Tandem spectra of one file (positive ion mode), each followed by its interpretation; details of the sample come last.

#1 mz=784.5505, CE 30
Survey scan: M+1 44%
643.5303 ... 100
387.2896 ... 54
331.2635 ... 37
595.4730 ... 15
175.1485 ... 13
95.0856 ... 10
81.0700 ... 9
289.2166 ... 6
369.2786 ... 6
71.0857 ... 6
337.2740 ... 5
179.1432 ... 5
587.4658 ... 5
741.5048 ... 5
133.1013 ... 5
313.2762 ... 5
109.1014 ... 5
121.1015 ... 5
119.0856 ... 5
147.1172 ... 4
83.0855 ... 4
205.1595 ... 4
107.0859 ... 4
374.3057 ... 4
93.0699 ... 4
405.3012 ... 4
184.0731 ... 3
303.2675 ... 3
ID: [M+H]+ of PE 38:4;O, C43H78NO9P. Retention 225 s.
Peaks:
- 643.5303 = C41H71O5+
- 595.4730 = C35H66NO4P+•
- 387.2896 = C25H39O3+
- 374.3057 = C24H40NO2+
- 369.2786 = C25H37O2+
- 337.2740 = C21H37O3+
- 331.2635 = C22H35O2+
- 289.2166 = C19H29O2+
- 205.1595 = C14H21O+
- 179.1432 = C12H19O+
- 175.1485 = C13H19+
- 147.1172 = C11H15+
- 133.1013 = C10H13+
- 121.1015 = C9H13+
- 119.0856 = C9H11+
- 109.1014 = C8H13+
- 107.0859 = C8H11+
- 95.0856 = C7H11+
- 83.0855 = C6H11+
- 81.0700 = C6H9+
- 71.0857 = C5H11+

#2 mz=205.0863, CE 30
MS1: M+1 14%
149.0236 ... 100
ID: The ion is C12H13O3+. Retention 226 s.
Peaks:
- 149.0236 = C8H5O3+ loss of C4H8

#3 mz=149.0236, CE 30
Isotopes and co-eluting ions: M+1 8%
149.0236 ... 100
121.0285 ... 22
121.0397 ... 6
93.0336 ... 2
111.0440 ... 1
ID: The ion is C8H5O3+. Retention 226 s.
Peaks:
- 149.0236 = C8H5O3+ precursor
- 121.0285 = C7H5O2+ loss of CO
- 93.0336 = C6H5O+ loss of C2O2

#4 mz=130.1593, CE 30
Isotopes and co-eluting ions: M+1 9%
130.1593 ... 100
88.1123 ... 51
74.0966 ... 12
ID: The ion is C8H20N+. Likely class: Organonitrogen compounds. Retention 227 s.
Peaks:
- 130.1593 = C8H20N+ precursor
- 88.1123 = C5H14N+ loss of C3H6
- 74.0966 = C4H12N+ loss of C4H8

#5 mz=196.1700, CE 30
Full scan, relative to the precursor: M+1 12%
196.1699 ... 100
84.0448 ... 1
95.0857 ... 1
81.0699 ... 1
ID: The ion is C12H22NO+. Retention 228 s.
Peaks:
- 196.1699 = C12H22NO+ precursor
- 95.0857 = C7H11+
- 84.0448 = C4H6NO+
- 81.0699 = C6H9+

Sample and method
Organism or sample type: Arabidopsis thaliana
MS platform: Thermo Q Exactive HF hybrid Orbitrap
Method: lipidomics, CSH C18, positive mode
Material: plant tissue
Project: Arabidopsis Nit1 knockout metabolomics
